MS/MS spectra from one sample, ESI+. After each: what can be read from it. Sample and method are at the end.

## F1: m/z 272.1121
  70.0654  9 "C4H8N+"
  84.0808  17 "C5H10N+"
  85.0285  5 "C4H5O2+"
  87.0441  6 "C4H7O2+"
  97.0284  4 "C5H5O2+"
  106.0651  7 "C7H8N+"
  108.0443  5 "C6H6NO+"
  110.0711  5
  114.0661  9
  116.0705  5 "C5H10NO2+"
  122.0599  6 "C7H8NO+"
  126.0548  6 "C6H8NO2+"
  130.0862  8 "C6H12NO2+"
  134.0599  14 "C8H8NO+"
  136.0616  8
  152.0706  15 "C8H10NO2+"
  156.0764  5
  177.0545  4 "C10H9O3+ (loss of C2H9NO3)"
  182.0806  8 "C9H12NO3+ (loss of C3H6O3)"
  183.1126  8
  198.9851  9
  208.0961  10 "C11H14NO3+ (loss of CH2O2 + H2O)"
  213.1230  4
  224.0916  10 "C11H14NO4+ (loss of CH4O2)"
  236.0909  6 "C12H14NO4+ (loss of 2 H2O)"
  254.1014  20 "C12H16NO5+ (loss of H2O)"
  255.1006  4
  272.1118  100 "precursor"
Level 4: C12H18NO6+. Eluted at 19 s.

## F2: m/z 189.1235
  69.0702  6 "C5H9+"
  70.0654  5 "C4H8N+"
  72.0811  5 "C4H10N+"
  74.0603  3 "C3H8NO+"
  75.0555  23 "C2H7N2O+"
  84.0809  13 "C5H10N+"
  86.0601  4 "C4H8NO+"
  86.0965  100 "C5H12N+"
  87.0997  6
  100.0757  11
  102.0550  5 "C4H8NO2+ (loss of C4H9NO)"
  109.1008  3
  118.0861  4 "C5H12NO2+ (loss of C3H5NO)"
  120.0657  5 "C4H10NO3+ (loss of C4H7N)"
  126.0913  4 "C7H12NO+ (loss of CH5NO2)"
  129.1021  4 "C6H13N2O+ (loss of C2H4O2)"
  130.0861  4 "C6H12NO2+ (loss of C2H5NO)"
  132.1019  50 "C6H14NO2+ (loss of C2H3NO)"
  133.1051  3
  142.0862  5
  143.1178  69 "C7H15N2O+ (loss of CH2O2)"
  144.1214  7
  144.1381  3
  154.0862  3
  170.0807  3
  171.1127  4 "C8H15N2O2+ (loss of H2O)"
  172.0969  4 "C8H14NO3+ (loss of NH3)"
  189.1233  4 "precursor"
[M+H]+ of Gly-Ile (C8H16N2O3); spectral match. CCC(C)C(NC(=O)CN)C(=O)O Stereochemistry is not determined. (Organic acids and derivatives > Carboxylic acids and derivatives). Eluted at 36 s.

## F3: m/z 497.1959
  60.0448  11 "C2H6NO+"
  70.0654  85 "C4H8N+"
  72.0811  21 "C4H10N+"
  81.0336  17 "C5H5O+"
  84.0444  24 "C4H6NO+"
  84.0809  67 "C5H10N+"
  85.0285  9 "C4H5O2+"
  86.0601  11 "C4H8NO+"
  98.0600  18 "C5H8NO+"
  109.0287  14 "C6H5O2+"
  110.0599  15 "C6H8NO+"
  110.0710  18
  111.0440  11 "C6H7O2+"
  116.0708  38 "C5H10NO2+"
  126.0548  45 "C6H8NO2+"
  127.0387  19 "C6H7O3+"
  128.0705  21 "C6H10NO2+"
  129.1023  22 "C6H13N2O+"
  130.0861  22 "C6H12NO2+"
  136.0756  9 "C8H10NO+"
  138.0549  100 "C7H8NO2+"
  140.0702  23 "C7H10NO2+"
  160.0755  9 "C10H10NO+"
  168.0660  36 "C8H10NO3+"
  186.0764  32 "C8H12NO4+"
  196.0962  10 "C10H14NO3+"
  229.1181  25 "C10H17N2O4+"
  276.1082  35 "C11H18NO7+"
Ion formula C19H33N2O13+; adduct and structure open. Class: Organooxygen compounds. Confidence 1.00. Eluted at 29 s.

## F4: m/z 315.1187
  70.0654  72 "C4H8N+"
  72.0810  17 "C4H10N+"
  84.0444  13 "C4H6NO+"
  84.0808  100 "C5H10N+"
  86.0965  17 "C5H12N+"
  98.0600  14 "C5H8NO+"
  116.0705  64 "C5H10NO2+"
  123.0551  28 "C6H7N2O+"
  128.0706  30 "C6H10NO2+"
  129.1021  21 "C6H13N2O+"
  130.0862  23 "C6H12NO2+"
  142.0862  17 "C7H12NO2+"
  168.0652  12 "C8H10NO3+"
  173.0919  18 "C7H13N2O3+"
  210.0755  29 "C10H12NO4+"
  212.0909  28 "C10H14NO4+"
  223.0721  14 "C10H11N2O4+ (loss of C3H8O3)"
  237.0869  13 "C11H13N2O4+ (loss of C2H6O3)"
  238.0705  52 "C11H12NO5+ (loss of C2H7NO2)"
  252.0854  16 "C12H14NO5+ (loss of CH5NO2)"
  255.0972  48 "C11H15N2O5+ (loss of C2H4O2)"
  262.0704  22 "C13H12NO5+ (loss of 2 H2O + NH3)"
  269.1135  15 "C12H17N2O5+ (loss of CH2O2)"
  280.0809  57 "C13H14NO6+ (loss of H2O + NH3)"
  297.1079  18 "C13H17N2O6+ (loss of H2O)"
  297.1457  13
  298.1292  14
  315.1177  42 "precursor"
Ion formula C13H19N2O7+; adduct and structure open. This ion alone may not settle the call. Confidence 0.92. Eluted at 28 s.

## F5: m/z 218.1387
  56.0499  9 "C3H6N+"
  60.0448  100 "C2H6NO+"
  68.0498  10
  70.0654  19 "C4H8N+"
  71.0495  6
  72.0811  16 "C4H10N+"
  74.0603  22 "C3H8NO+"
  82.0653  6
  84.0809  20 "C5H10N+"
  86.0603  8 "C4H8NO+"
  86.0965  70 "C5H12N+"
  87.0553  6
  94.0652  14
  112.0756  19
  118.0863  9 "C5H12NO2+"
  130.0863  40 "C6H12NO2+ (loss of C4H8O2)"
  132.1019  91 "C6H14NO2+ (loss of C4H6O2)"
  148.0970  16
  154.1227  6 "C9H16NO+ (loss of CH2O2 + H2O)"
  158.1178  5
  172.0430  6
  172.0968  8 "C8H14NO3+ (loss of C2H6O)"
  172.1332  8 "C9H18NO2+ (loss of CH2O2)"
  173.1285  57
  174.1026  6
  200.1282  9 "C10H18NO3+ (loss of H2O)"
  201.1227  11
  218.1389  75 "precursor"
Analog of Ser-Ile (CCC(C)C(NC(=O)C(N)CO)C(=O)O); mass difference -0.9952, +CH -N. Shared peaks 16, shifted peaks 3. Likely C10H19NO4, observed as [M+H]+. The formula is firmer than the structure. Eluted at 36 s.

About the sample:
Organism or sample type: Mus musculus
MS platform: Q Exactive
Study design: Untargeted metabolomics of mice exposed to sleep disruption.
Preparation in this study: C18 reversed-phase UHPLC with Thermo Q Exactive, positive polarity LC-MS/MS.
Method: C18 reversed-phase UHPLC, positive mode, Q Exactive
Strain: C57BL/6N
Treatment: sleep disruption (group not specified)
Title: ONR MouseStudy
